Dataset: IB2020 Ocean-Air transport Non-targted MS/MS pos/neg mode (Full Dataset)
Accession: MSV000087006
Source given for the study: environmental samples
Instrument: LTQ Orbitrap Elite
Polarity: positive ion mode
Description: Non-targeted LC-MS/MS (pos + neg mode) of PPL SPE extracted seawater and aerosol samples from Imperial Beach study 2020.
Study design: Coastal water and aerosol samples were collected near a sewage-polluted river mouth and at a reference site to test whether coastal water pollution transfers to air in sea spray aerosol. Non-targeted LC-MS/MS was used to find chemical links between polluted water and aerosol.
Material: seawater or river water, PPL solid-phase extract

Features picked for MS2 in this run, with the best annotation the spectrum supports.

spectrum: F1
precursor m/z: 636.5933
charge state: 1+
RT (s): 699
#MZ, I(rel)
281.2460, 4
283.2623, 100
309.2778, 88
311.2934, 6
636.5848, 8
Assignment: Ion formula probably C40H78NO4+. Class: Fatty Acyls.
Annotated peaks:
283.2623 C18H35O2+
309.2778 C20H37O2+
311.2934 C20H39O2+
636.5848 precursor

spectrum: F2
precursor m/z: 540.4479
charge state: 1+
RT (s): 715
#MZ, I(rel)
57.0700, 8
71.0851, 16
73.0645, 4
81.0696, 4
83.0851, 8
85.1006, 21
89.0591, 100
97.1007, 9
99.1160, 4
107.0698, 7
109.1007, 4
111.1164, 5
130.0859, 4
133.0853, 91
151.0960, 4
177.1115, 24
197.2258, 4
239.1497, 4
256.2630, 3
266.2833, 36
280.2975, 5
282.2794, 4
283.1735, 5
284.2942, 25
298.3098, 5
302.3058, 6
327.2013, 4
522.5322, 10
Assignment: Composition C28H62NO8+; not identified further. Class: Organooxygen compounds.
Annotated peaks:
57.0700 C4H9+
71.0851 C5H11+
81.0696 C6H9+
83.0851 C6H11+
85.1006 C6H13+
97.1007 C7H13+
107.0698 C4H11O3+
111.1164 C8H15+
266.2833 C18H36N+
283.1735 C12H27O7+
284.2942 C18H38NO+
327.2013 C14H31O8+

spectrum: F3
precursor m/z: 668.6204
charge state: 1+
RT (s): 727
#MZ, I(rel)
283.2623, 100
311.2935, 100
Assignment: Ion formula probably C41H82NO5+.
Annotated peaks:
283.2623 C18H35O2+
311.2935 C20H39O2+

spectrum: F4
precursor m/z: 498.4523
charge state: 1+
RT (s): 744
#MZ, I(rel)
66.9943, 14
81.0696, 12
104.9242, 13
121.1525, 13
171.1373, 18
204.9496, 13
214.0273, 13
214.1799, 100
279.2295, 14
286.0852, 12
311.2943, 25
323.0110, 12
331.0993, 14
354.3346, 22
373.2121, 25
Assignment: Composition C30H60NO4+; not identified further.
Annotated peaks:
81.0696 C6H9+
171.1373 C10H19O2+
214.1799 C12H24NO2+
311.2943 C20H39O2+
354.3346 C22H44NO2+

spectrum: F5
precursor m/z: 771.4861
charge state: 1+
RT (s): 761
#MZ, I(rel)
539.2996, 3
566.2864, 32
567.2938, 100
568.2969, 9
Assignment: No confident match or formula.

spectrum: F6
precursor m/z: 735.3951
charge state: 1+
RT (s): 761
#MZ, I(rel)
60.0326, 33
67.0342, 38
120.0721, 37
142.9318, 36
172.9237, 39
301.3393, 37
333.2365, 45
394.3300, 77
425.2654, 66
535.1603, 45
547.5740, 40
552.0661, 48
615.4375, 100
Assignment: Unassigned.

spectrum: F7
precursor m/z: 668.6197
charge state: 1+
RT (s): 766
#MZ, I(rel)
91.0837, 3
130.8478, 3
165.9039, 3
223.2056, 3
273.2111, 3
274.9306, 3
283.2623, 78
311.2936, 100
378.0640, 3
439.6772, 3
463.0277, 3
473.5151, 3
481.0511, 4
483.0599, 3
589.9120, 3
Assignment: Composition C41H82NO5+; not identified further.
Annotated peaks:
283.2623 C18H35O2+
311.2936 C20H39O2+

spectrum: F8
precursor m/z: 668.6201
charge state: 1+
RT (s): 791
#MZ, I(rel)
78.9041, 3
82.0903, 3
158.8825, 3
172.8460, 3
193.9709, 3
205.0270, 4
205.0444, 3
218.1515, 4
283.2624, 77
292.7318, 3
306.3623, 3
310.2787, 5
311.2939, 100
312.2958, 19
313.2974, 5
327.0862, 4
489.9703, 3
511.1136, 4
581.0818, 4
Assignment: Ion formula probably C41H82NO5+.
Annotated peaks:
283.2624 C18H35O2+
311.2939 C20H39O2+

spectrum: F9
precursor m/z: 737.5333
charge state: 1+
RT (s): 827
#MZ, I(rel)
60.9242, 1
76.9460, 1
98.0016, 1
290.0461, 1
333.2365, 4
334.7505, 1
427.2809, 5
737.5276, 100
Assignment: Unassigned.

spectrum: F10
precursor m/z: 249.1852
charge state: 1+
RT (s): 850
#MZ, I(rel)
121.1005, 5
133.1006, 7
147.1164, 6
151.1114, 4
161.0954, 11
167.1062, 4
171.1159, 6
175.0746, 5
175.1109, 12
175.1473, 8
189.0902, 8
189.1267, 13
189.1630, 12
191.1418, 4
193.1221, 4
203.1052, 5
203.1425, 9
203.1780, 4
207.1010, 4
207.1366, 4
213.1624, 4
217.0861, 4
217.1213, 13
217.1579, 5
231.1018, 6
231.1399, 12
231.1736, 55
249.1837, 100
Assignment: Composition C16H25O2+; not identified further.
Annotated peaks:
121.1005 C9H13+
133.1006 C10H13+
147.1164 C11H15+
151.1114 C10H15O+
161.0954 C11H13O+
167.1062 C10H15O2+
171.1159 C13H15+
175.1109 C12H15O+
175.1473 C13H19+
189.1267 C13H17O+
189.1630 C14H21+
191.1418 C13H19O+
193.1221 C12H17O2+
203.1425 C14H19O+
203.1780 C15H23+
207.1366 C13H19O2+
213.1624 C16H21+
217.1579 C15H21O+
231.1736 C16H23O+
249.1837 precursor

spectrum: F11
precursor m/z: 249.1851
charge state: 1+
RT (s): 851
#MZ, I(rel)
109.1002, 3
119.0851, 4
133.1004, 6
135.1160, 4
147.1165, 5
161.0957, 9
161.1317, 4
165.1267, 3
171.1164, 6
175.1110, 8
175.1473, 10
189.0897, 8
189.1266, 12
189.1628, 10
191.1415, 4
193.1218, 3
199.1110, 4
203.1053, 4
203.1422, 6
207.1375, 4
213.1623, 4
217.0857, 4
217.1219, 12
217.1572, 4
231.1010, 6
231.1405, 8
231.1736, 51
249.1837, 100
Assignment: Composition C16H25O2+; not identified further.
Annotated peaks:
109.1002 C8H13+
119.0851 C9H11+
133.1004 C10H13+
135.1160 C10H15+
147.1165 C11H15+
161.0957 C11H13O+
161.1317 C12H17+
165.1267 C11H17O+
171.1164 C13H15+
175.1110 C12H15O+
175.1473 C13H19+
189.1266 C13H17O+
189.1628 C14H21+
191.1415 C13H19O+
193.1218 C12H17O2+
203.1422 C14H19O+
207.1375 C13H19O2+
213.1623 C16H21+
217.1572 C15H21O+
231.1736 C16H23O+
249.1837 precursor

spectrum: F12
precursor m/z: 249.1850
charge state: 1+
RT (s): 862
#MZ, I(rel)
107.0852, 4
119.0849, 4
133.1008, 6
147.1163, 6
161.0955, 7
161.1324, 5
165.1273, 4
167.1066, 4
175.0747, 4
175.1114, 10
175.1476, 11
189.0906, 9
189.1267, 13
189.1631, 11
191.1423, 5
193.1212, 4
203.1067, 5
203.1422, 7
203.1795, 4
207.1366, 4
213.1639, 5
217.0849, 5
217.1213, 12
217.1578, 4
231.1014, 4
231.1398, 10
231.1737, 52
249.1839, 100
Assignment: Composition C16H25O2+; not identified further.
Annotated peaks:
107.0852 C8H11+
119.0849 C9H11+
133.1008 C10H13+
147.1163 C11H15+
161.0955 C11H13O+
161.1324 C12H17+
165.1273 C11H17O+
167.1066 C10H15O2+
175.1114 C12H15O+
175.1476 C13H19+
189.1267 C13H17O+
189.1631 C14H21+
191.1423 C13H19O+
193.1212 C12H17O2+
203.1422 C14H19O+
203.1795 C15H23+
207.1366 C13H19O2+
213.1639 C16H21+
217.1578 C15H21O+
231.1737 C16H23O+
249.1839 precursor

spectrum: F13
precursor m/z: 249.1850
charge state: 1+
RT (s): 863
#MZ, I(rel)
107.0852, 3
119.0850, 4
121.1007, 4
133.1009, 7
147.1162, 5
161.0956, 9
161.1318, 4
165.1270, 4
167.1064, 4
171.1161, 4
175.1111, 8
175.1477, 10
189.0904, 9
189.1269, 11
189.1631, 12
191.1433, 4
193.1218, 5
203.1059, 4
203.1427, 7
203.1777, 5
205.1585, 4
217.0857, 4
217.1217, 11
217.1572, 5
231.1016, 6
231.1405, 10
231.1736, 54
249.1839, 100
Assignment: Composition C16H25O2+; not identified further.
Annotated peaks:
107.0852 C8H11+
119.0850 C9H11+
121.1007 C9H13+
133.1009 C10H13+
147.1162 C11H15+
161.0956 C11H13O+
161.1318 C12H17+
165.1270 C11H17O+
167.1064 C10H15O2+
171.1161 C13H15+
175.1111 C12H15O+
175.1477 C13H19+
189.1269 C13H17O+
189.1631 C14H21+
191.1433 C13H19O+
193.1218 C12H17O2+
203.1427 C14H19O+
205.1585 C14H21O+
217.1572 C15H21O+
231.1736 C16H23O+
249.1839 precursor

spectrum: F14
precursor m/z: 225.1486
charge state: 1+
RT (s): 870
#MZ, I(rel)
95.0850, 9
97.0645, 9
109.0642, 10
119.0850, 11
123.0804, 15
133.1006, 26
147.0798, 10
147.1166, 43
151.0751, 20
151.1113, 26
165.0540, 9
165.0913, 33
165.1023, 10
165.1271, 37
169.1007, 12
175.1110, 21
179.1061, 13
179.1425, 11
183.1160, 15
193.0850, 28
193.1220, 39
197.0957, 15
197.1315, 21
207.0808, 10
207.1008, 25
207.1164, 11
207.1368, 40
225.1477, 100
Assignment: Composition C13H21O3+; not identified further.
Annotated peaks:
95.0850 C7H11+
97.0645 C6H9O+
109.0642 C7H9O+
119.0850 C9H11+
123.0804 C8H11O+
133.1006 C10H13+
147.0798 C10H11O+
147.1166 C11H15+
151.0751 C9H11O2+
151.1113 C10H15O+
165.0913 C10H13O2+
165.1271 C11H17O+
175.1110 C12H15O+
179.1061 C11H15O2+
179.1425 C12H19O+
193.1220 C12H17O2+
207.1368 C13H19O2+
225.1477 precursor

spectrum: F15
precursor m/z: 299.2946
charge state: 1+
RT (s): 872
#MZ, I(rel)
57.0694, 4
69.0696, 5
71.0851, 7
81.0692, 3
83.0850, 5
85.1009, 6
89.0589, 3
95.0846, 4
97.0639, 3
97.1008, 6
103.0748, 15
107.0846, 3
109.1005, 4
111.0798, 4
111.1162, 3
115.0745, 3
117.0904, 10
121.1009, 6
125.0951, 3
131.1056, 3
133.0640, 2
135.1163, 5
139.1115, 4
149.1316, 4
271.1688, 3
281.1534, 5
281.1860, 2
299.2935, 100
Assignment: C19H39O2+; most likely C19H38O2 as [M+H]+. No structure assigned. Class: Fatty Acyls.
Candidates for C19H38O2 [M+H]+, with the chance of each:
0.50 Methyl stearate, CCCCCCCCCCCCCCCCCC(=O)OC
0.50 something else
Annotated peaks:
57.0694 C4H9+
69.0696 C5H9+
71.0851 C5H11+
81.0692 C6H9+
83.0850 C6H11+
85.1009 C6H13+
95.0846 C7H11+
97.0639 C6H9O+
97.1008 C7H13+
103.0748 C5H11O2+
107.0846 C8H11+
109.1005 C8H13+
111.0798 C7H11O+
111.1162 C8H15+
115.0745 C6H11O2+
117.0904 C6H13O2+
121.1009 C9H13+
125.0951 C8H13O+
131.1056 C7H15O2+
135.1163 C10H15+
139.1115 C9H15O+
149.1316 C11H17+
299.2935 precursor

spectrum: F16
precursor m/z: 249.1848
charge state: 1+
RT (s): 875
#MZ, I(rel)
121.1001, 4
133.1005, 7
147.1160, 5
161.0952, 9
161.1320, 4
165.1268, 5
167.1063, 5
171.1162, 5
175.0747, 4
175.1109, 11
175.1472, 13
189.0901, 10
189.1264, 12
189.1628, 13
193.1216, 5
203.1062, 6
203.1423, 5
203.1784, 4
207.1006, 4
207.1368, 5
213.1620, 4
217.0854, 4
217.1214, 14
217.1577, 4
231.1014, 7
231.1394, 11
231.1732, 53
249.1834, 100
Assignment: Composition C16H25O2+; not identified further.
Annotated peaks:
121.1001 C9H13+
133.1005 C10H13+
147.1160 C11H15+
161.0952 C11H13O+
161.1320 C12H17+
165.1268 C11H17O+
167.1063 C10H15O2+
171.1162 C13H15+
175.1109 C12H15O+
175.1472 C13H19+
189.1264 C13H17O+
189.1628 C14H21+
193.1216 C12H17O2+
203.1423 C14H19O+
203.1784 C15H23+
207.1368 C13H19O2+
217.1577 C15H21O+
231.1732 C16H23O+
249.1834 precursor

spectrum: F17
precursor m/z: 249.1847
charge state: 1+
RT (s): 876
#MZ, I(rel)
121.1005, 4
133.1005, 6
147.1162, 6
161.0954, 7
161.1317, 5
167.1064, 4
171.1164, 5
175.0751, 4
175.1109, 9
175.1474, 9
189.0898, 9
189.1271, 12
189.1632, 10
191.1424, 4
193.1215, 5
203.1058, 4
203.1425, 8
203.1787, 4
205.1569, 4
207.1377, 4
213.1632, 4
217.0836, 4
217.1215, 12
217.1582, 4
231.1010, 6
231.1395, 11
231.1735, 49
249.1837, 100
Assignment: Composition C16H25O2+; not identified further.
Annotated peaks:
121.1005 C9H13+
133.1005 C10H13+
147.1162 C11H15+
161.0954 C11H13O+
161.1317 C12H17+
167.1064 C10H15O2+
171.1164 C13H15+
175.1109 C12H15O+
175.1474 C13H19+
189.1271 C13H17O+
189.1632 C14H21+
191.1424 C13H19O+
193.1215 C12H17O2+
203.1425 C14H19O+
203.1787 C15H23+
207.1377 C13H19O2+
213.1632 C16H21+
217.1582 C15H21O+
231.1735 C16H23O+
249.1837 precursor

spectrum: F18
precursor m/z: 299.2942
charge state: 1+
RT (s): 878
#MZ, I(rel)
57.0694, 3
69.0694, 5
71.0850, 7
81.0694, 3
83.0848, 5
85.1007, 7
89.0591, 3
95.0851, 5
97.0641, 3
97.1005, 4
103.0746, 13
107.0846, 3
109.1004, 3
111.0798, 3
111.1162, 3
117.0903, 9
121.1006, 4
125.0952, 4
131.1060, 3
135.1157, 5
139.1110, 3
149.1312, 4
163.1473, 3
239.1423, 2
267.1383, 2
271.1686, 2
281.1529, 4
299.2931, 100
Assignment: C19H39O2+; most likely C19H38O2 as [M+H]+. No structure assigned.
Candidates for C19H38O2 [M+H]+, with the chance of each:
0.19 Methyl stearate, CCCCCCCCCCCCCCCCCC(=O)OC
0.81 something else
Annotated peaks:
57.0694 C4H9+
69.0694 C5H9+
71.0850 C5H11+
81.0694 C6H9+
83.0848 C6H11+
85.1007 C6H13+
95.0851 C7H11+
97.0641 C6H9O+
97.1005 C7H13+
103.0746 C5H11O2+
107.0846 C8H11+
109.1004 C8H13+
111.0798 C7H11O+
111.1162 C8H15+
117.0903 C6H13O2+
121.1006 C9H13+
125.0952 C8H13O+
131.1060 C7H15O2+
135.1157 C10H15+
139.1110 C9H15O+
149.1312 C11H17+
163.1473 C12H19+
299.2931 precursor

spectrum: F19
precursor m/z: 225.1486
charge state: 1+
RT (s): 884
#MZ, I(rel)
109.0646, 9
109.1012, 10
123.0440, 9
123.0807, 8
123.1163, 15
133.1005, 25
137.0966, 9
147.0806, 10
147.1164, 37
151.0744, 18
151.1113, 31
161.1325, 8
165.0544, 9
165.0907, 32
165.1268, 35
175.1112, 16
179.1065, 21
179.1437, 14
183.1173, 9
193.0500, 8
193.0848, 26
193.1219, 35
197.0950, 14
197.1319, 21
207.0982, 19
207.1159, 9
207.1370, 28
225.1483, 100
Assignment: Composition C13H21O3+; not identified further.
Annotated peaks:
109.0646 C7H9O+
109.1012 C8H13+
123.0440 C7H7O2+
123.0807 C8H11O+
123.1163 C9H15+
133.1005 C10H13+
137.0966 C9H13O+
147.0806 C10H11O+
147.1164 C11H15+
151.0744 C9H11O2+
151.1113 C10H15O+
161.1325 C12H17+
165.0907 C10H13O2+
165.1268 C11H17O+
175.1112 C12H15O+
179.1065 C11H15O2+
193.1219 C12H17O2+
207.1370 C13H19O2+
225.1483 precursor

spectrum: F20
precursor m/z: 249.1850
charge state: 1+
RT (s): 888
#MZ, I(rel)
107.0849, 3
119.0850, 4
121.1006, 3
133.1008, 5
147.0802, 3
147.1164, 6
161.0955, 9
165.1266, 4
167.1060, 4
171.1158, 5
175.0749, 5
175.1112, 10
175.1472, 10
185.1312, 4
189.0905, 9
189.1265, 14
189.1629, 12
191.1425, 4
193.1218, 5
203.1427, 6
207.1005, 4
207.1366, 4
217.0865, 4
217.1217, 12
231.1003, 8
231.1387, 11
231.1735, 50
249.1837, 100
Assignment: Composition C16H25O2+; not identified further.
Annotated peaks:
107.0849 C8H11+
119.0850 C9H11+
121.1006 C9H13+
133.1008 C10H13+
147.0802 C10H11O+
147.1164 C11H15+
161.0955 C11H13O+
165.1266 C11H17O+
167.1060 C10H15O2+
171.1158 C13H15+
175.1112 C12H15O+
175.1472 C13H19+
185.1312 C14H17+
189.1265 C13H17O+
189.1629 C14H21+
191.1425 C13H19O+
193.1218 C12H17O2+
203.1427 C14H19O+
207.1366 C13H19O2+
231.1735 C16H23O+
249.1837 precursor

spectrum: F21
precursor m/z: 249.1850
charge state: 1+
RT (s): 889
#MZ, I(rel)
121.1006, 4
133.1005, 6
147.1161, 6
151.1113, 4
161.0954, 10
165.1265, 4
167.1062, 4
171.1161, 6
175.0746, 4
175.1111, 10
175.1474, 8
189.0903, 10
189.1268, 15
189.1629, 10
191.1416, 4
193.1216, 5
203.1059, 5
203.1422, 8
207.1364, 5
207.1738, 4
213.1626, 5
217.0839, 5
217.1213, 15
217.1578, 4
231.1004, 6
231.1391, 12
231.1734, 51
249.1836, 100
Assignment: Composition C16H25O2+; not identified further.
Annotated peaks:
121.1006 C9H13+
133.1005 C10H13+
147.1161 C11H15+
151.1113 C10H15O+
161.0954 C11H13O+
165.1265 C11H17O+
167.1062 C10H15O2+
171.1161 C13H15+
175.1111 C12H15O+
175.1474 C13H19+
189.1268 C13H17O+
189.1629 C14H21+
191.1416 C13H19O+
193.1216 C12H17O2+
203.1422 C14H19O+
207.1364 C13H19O2+
207.1738 C14H23O+
213.1626 C16H21+
217.1578 C15H21O+
231.1734 C16H23O+
249.1836 precursor

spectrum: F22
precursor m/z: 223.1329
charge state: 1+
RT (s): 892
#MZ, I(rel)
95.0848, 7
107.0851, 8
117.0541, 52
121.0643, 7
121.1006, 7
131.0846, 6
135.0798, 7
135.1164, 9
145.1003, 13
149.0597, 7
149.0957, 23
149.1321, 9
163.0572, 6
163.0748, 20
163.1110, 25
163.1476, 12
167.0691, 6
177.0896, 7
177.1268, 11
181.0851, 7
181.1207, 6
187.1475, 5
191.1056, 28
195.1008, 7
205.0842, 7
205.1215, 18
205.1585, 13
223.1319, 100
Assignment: Composition C13H19O3+; not identified further.
Annotated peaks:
95.0848 C7H11+
107.0851 C8H11+
117.0541 C5H9O3+
121.0643 C8H9O+
121.1006 C9H13+
131.0846 C10H11+
135.0798 C9H11O+
135.1164 C10H15+
145.1003 C11H13+
149.0597 C9H9O2+
149.0957 C10H13O+
149.1321 C11H17+
163.0748 C10H11O2+
163.1110 C11H15O+
167.0691 C9H11O3+
177.0896 C11H13O2+
177.1268 C12H17O+
181.0851 C10H13O3+
191.1056 C12H15O2+
195.1008 C11H15O3+
205.1215 C13H17O2+
223.1319 precursor
